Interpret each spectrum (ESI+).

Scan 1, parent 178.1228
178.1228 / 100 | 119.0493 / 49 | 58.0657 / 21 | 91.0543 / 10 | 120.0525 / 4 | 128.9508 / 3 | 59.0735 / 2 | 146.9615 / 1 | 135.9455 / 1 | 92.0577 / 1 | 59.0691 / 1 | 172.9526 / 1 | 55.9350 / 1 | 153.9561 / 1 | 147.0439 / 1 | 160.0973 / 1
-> Ion formula C11H16NO+; adduct and structure open. Class: Benzene and substituted derivatives. Retention 81 s.
Chance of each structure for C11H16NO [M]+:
  (3-formylphenyl)methyl-trimethylazanium, C[N+](C)(C)Cc1cccc(C=O)c1 (18%)
  (2-formylphenyl)methyl-trimethylazanium, C[N+](C)(C)Cc1ccccc1C=O (18%)
  trimethyl(phenacyl)azanium, C[N+](C)(C)CC(=O)c1ccccc1 (16%)
  (4-formylphenyl)methyl-trimethylazanium, C[N+](C)(C)Cc1ccc(C=O)cc1 (4%)
  none of these (44%)
Peak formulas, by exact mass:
  58.0657 = C3H8N+
  91.0543 = C7H7+ (loss of C4H9NO)
  119.0493 = C8H7O+ (loss of C3H9N)
  178.1228 = C11H16NO+ precursor

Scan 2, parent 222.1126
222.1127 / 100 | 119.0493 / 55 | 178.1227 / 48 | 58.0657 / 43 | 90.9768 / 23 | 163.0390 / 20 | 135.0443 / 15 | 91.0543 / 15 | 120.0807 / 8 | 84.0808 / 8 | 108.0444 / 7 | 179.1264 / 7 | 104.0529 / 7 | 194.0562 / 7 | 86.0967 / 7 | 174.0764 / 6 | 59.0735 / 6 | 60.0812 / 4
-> Ion formula C12H16NO3+; adduct and structure open. Retention 82 s.
Chance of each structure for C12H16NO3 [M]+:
  C[N+](C)(C)CC(=O)c1ccc(C(=O)O)cc1 (in silico) (9%)
  C[N+](C)(C)C(C(=O)O)C(=O)c1ccccc1 (in silico) (7%)
  none of these (84%)
Peak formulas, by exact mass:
  58.0657 = C3H8N+
  60.0812 = C3H10N+
  84.0808 = C5H10N+
  86.0967 = C5H12N+
  91.0543 = C7H7+
  108.0444 = C6H6NO+
  119.0493 = C8H7O+
  120.0807 = C8H10N+
  135.0443 = C8H7O2+ (loss of C4H9NO)
  163.0390 = C9H7O3+ (loss of C3H9N)
  178.1227 = C11H16NO+ (loss of CO2)
  222.1127 = C12H16NO3+ precursor

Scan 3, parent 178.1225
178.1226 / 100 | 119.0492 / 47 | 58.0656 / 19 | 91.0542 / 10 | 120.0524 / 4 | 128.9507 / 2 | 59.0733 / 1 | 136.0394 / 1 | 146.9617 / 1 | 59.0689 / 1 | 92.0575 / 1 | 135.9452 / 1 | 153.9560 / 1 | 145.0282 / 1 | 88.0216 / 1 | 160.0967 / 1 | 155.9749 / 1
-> Ion formula C11H16NO+; adduct and structure open. Retention 92 s.
Chance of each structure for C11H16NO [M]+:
  (3-formylphenyl)methyl-trimethylazanium, C[N+](C)(C)Cc1cccc(C=O)c1 (34%)
  (2-formylphenyl)methyl-trimethylazanium, C[N+](C)(C)Cc1ccccc1C=O (27%)
  trimethyl(phenacyl)azanium, C[N+](C)(C)CC(=O)c1ccccc1 (16%)
  (4-formylphenyl)methyl-trimethylazanium, C[N+](C)(C)Cc1ccc(C=O)cc1 (4%)
  none of these (19%)
Peak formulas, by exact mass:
  58.0656 = C3H8N+
  91.0542 = C7H7+ (loss of C4H9NO)
  119.0492 = C8H7O+ (loss of C3H9N)
  178.1226 = C11H16NO+ precursor

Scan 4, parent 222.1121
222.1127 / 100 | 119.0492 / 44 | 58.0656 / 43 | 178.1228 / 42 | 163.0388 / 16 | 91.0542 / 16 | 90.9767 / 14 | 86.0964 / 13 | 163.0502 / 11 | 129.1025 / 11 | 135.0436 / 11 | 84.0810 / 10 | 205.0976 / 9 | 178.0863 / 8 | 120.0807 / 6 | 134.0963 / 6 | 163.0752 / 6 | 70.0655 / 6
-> Ion formula C12H16NO3+; adduct and structure open. Retention 98 s.
Chance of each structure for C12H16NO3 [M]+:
  C[N+](C)(C)CC(=O)c1ccc(C(=O)O)cc1 (in silico) (9%)
  C[N+](C)(C)C(C(=O)O)C(=O)c1ccccc1 (in silico) (7%)
  none of these (84%)
Peak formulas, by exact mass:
  58.0656 = C3H8N+
  70.0655 = C4H8N+
  84.0810 = C5H10N+
  86.0964 = C5H12N+
  91.0542 = C7H7+
  119.0492 = C8H7O+
  120.0807 = C8H10N+
  134.0963 = C9H12N+ (loss of C3H4O3)
  135.0436 = C8H7O2+ (loss of C4H9NO)
  163.0388 = C9H7O3+ (loss of C3H9N)
  163.0752 = C10H11O2+ (loss of C2H5NO)
  178.0863 = C10H12NO2+ (loss of C2H4O)
  178.1228 = C11H16NO+ (loss of CO2)
  222.1127 = C12H16NO3+ precursor

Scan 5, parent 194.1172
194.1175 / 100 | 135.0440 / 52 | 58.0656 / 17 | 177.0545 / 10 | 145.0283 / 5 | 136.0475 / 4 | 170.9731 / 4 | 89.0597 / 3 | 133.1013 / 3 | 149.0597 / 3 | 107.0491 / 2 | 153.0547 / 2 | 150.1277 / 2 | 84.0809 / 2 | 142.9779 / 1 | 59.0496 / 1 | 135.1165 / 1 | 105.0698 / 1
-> Ion formula C11H16NO2+; adduct and structure open. Retention 101 s.
Chance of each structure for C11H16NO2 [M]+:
  (4-carboxyphenyl)methyl-trimethylazanium, C[N+](C)(C)Cc1ccc(C(=O)O)cc1 (15%)
  none of these (85%)
Peak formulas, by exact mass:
  58.0656 = C3H8N+
  107.0491 = C7H7O+ (loss of C4H9NO)
  133.1013 = C10H13+ (loss of CH3NO2)
  135.0440 = C8H7O2+ (loss of C3H9N)
  149.0597 = C9H9O2+ (loss of C2H7N)
  194.1175 = C11H16NO2+ precursor

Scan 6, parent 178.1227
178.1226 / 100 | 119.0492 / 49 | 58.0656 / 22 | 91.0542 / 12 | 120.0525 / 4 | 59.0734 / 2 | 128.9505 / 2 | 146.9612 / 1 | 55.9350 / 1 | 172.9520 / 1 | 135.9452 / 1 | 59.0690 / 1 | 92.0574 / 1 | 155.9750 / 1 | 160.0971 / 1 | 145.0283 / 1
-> Ion formula C11H16NO+; adduct and structure open. Retention 103 s.
Chance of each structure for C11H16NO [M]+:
  (3-formylphenyl)methyl-trimethylazanium, C[N+](C)(C)Cc1cccc(C=O)c1 (34%)
  (2-formylphenyl)methyl-trimethylazanium, C[N+](C)(C)Cc1ccccc1C=O (27%)
  trimethyl(phenacyl)azanium, C[N+](C)(C)CC(=O)c1ccccc1 (16%)
  (4-formylphenyl)methyl-trimethylazanium, C[N+](C)(C)Cc1ccc(C=O)cc1 (4%)
  none of these (19%)
Peak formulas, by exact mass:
  58.0656 = C3H8N+
  91.0542 = C7H7+ (loss of C4H9NO)
  119.0492 = C8H7O+ (loss of C3H9N)
  178.1226 = C11H16NO+ precursor

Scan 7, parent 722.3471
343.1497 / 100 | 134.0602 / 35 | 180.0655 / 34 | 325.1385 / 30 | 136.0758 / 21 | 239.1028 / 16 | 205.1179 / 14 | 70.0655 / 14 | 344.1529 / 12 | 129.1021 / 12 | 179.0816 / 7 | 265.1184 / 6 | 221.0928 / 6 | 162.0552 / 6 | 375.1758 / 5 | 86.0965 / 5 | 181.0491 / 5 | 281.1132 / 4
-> Unassigned. Retention 106 s.

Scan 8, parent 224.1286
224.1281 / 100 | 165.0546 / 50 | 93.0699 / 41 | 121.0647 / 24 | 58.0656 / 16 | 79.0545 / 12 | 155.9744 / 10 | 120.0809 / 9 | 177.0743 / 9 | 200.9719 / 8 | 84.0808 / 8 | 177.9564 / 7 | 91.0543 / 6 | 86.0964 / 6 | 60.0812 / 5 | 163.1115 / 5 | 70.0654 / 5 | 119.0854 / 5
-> Ion formula C12H18NO3+; adduct and structure open. Retention 111 s.
Peak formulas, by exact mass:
  58.0656 = C3H8N+
  60.0812 = C3H10N+
  70.0654 = C4H8N+
  79.0545 = C6H7+
  84.0808 = C5H10N+
  86.0964 = C5H12N+
  91.0543 = C7H7+
  93.0699 = C7H9+
  119.0854 = C9H11+
  120.0809 = C8H10N+
  121.0647 = C8H9O+
  163.1115 = C11H15O+ (loss of CH3NO2)
  165.0546 = C9H9O3+ (loss of C3H9N)
  224.1281 = C12H18NO3+ precursor

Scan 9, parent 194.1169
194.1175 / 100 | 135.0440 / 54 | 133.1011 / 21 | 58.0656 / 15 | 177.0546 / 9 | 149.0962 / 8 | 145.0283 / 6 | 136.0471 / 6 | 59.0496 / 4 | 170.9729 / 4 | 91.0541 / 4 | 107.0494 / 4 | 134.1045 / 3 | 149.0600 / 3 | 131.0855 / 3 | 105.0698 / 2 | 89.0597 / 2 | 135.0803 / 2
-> Ion formula C11H16NO2+; adduct and structure open. Retention 112 s.
Peak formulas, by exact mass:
  58.0656 = C3H8N+
  59.0496 = C3H7O+
  91.0541 = C7H7+
  105.0698 = C8H9+ (loss of C3H7NO2)
  107.0494 = C7H7O+ (loss of C4H9NO)
  131.0855 = C10H11+ (loss of CH5NO2)
  133.1011 = C10H13+ (loss of CH3NO2)
  135.0440 = C8H7O2+ (loss of C3H9N)
  149.0600 = C9H9O2+ (loss of C2H7N)
  149.0962 = C10H13O+ (loss of CH3NO)
  194.1175 = C11H16NO2+ precursor

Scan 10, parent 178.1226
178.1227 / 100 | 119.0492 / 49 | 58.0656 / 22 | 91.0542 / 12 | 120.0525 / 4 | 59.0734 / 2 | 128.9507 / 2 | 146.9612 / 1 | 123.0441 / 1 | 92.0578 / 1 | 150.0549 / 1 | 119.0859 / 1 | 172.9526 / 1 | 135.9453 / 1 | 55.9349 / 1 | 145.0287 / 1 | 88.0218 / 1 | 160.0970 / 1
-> Ion formula C11H16NO+; adduct and structure open. Retention 114 s.
Chance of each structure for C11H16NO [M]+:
  (3-formylphenyl)methyl-trimethylazanium, C[N+](C)(C)Cc1cccc(C=O)c1 (34%)
  (2-formylphenyl)methyl-trimethylazanium, C[N+](C)(C)Cc1ccccc1C=O (27%)
  trimethyl(phenacyl)azanium, C[N+](C)(C)CC(=O)c1ccccc1 (16%)
  (4-formylphenyl)methyl-trimethylazanium, C[N+](C)(C)Cc1ccc(C=O)cc1 (4%)
  none of these (19%)
Peak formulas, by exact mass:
  58.0656 = C3H8N+
  91.0542 = C7H7+ (loss of C4H9NO)
  119.0492 = C8H7O+ (loss of C3H9N)
  178.1227 = C11H16NO+ precursor

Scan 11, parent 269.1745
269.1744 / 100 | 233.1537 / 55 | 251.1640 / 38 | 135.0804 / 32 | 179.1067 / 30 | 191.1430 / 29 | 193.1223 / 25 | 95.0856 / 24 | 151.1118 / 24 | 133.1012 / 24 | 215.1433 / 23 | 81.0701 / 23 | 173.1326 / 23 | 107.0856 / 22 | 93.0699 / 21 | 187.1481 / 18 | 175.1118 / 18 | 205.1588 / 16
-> Ion formula C15H25O4+; adduct and structure open. Retention 117 s.
Peak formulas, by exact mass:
  81.0701 = C6H9+
  93.0699 = C7H9+
  95.0856 = C7H11+
  107.0856 = C8H11+
  133.1012 = C10H13+
  135.0804 = C9H11O+
  151.1118 = C10H15O+
  173.1326 = C13H17+ (loss of C2H8O4)
  175.1118 = C12H15O+ (loss of C3H10O3)
  179.1067 = C11H15O2+ (loss of C4H10O2)
  187.1481 = C14H19+ (loss of CH6O4)
  191.1430 = C13H19O+ (loss of C2H6O3)
  193.1223 = C12H17O2+ (loss of C3H8O2)
  205.1588 = C14H21O+ (loss of CH2O2 + H2O)
  215.1433 = C15H19O+ (loss of 3 H2O)
  233.1537 = C15H21O2+ (loss of 2 H2O)
  251.1640 = C15H23O3+ (loss of H2O)
  269.1744 = C15H25O4+ precursor

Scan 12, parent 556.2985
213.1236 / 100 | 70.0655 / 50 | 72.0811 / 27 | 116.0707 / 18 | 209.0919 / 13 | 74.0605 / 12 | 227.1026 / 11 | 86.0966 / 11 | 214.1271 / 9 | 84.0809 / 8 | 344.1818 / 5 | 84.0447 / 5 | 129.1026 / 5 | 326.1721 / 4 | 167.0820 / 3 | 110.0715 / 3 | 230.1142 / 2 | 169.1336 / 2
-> Ion C25H42N5O9+, likely [M+H]+ of C25H41N5O9; structure open. Class: Polypeptides. Retention 121 s.
Chance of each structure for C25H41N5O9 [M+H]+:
  CC(=O)NC(C(=O)NC(C(=O)NC(C(=O)N1CCCC1C(=O)N1CCCC1C(=O)O)C(C)C)C(C)O)C(C)O (in silico) (20%)
  none of these (80%)
Peak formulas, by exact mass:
  70.0655 = C4H8N+
  72.0811 = C4H10N+
  74.0605 = C3H8NO+
  84.0447 = C4H6NO+
  84.0809 = C5H10N+
  86.0966 = C5H12N+
  116.0707 = C5H10NO2+
  129.1026 = C6H13N2O+
  209.0919 = C10H13N2O3+
  213.1236 = C10H17N2O3+
  227.1026 = C10H15N2O4+
  326.1721 = C15H24N3O5+
  344.1818 = C15H26N3O6+

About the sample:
Organism or sample type: Mus musculus
Acquired on: Q Exactive
Preparation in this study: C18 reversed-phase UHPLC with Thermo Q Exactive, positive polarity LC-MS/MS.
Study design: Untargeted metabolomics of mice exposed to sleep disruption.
This injection: treatment: sleep disruption (group not specified); method: C18 reversed-phase UHPLC, positive mode, Q Exactive; strain: C57BL/6N
Dataset: ONR MouseStudy
